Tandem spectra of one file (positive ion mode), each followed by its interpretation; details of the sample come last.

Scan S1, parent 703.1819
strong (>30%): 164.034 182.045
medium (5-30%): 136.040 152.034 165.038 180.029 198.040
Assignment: Level 4: C29H33F2N2O16+. tR 0.9 min.
Fragment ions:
136.040 = C7H6NO2+
164.034 = C8H6NO3+
182.045 = C8H8NO4+
198.040 = C8H8NO5+

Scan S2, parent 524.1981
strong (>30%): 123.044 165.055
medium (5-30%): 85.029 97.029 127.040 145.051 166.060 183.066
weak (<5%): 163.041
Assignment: Likely formula C21H30O14 ([M+NH4]+, ion C21H34NO14+). Likely class: Organooxygen compounds. tR 1.2 min.
Fragment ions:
85.029 = C4H5O2+
97.029 = C5H5O2+
123.044 = C7H7O2+
165.055 = C9H9O3+
183.066 = C9H11O4+
Chance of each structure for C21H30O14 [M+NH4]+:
Perseitol Heptaacetate, CC(=O)OCC(OC(C)=O)C(OC(C)=O)C(OC(C)=O)C(OC(C)=O)C(COC(C)=O)OC(C)=O, p=0.14
other, p=0.86

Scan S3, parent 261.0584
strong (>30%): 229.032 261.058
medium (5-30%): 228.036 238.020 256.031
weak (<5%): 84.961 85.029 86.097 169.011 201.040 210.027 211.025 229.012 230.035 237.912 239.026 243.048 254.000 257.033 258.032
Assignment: Likely formula C8H14O8 ([M+Na]+, ion C8H14NaO8+). tR 0.8 min.
Fragment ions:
85.029 = C4H5O2+ (C4H9NaO6 lost)
169.011 = C5H6NaO5+ (C3H8O3 lost)
201.040 = C8H9O6+ (H5NaO2 lost)
229.032 = C7H10NaO7+ (CH4O lost)
243.048 = C8H12NaO7+ (H2O lost)
261.058 = precursor
Chance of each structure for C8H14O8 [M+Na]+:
COC1(C(=O)O)OC(CO)C(O)C(O)C1O, p=0.21
COC1OC(C(O)C(=O)O)C(O)C(O)C1O (in silico), p=0.03
other, p=0.76

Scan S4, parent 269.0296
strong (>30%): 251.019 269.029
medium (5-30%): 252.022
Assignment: Formula only (level 4): ion C11H9O8+; adduct uncertain. tR 1.5 min.
Fragment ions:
251.019 = C11H7O7+ (H2O lost)
269.029 = precursor

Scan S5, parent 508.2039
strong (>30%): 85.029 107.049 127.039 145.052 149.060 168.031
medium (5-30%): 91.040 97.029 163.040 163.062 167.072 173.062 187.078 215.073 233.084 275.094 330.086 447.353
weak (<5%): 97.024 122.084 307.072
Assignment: The ion is C21H34NO13+. Likely class: Organooxygen compounds. tR 1.0 min.
Fragment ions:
85.029 = C4H5O2+
91.040 = C3H7O3+
97.029 = C5H5O2+
107.049 = C7H7O+
127.039 = C6H7O3+
149.060 = C9H9O2+
167.072 = C12H9N+•
215.073 = C16H9N+•
233.084 = C16H11NO+•

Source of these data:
Organism or sample type: Zea mays
MS platform: Q-Exactive
Preparation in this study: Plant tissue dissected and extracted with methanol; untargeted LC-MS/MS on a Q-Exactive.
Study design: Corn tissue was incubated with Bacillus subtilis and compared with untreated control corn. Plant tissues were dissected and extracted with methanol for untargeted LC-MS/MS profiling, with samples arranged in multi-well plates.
Run details: treatment: untreated control; material: corn plant tissue; extract: methanol
Title: Corn-Bacillus Interaction V
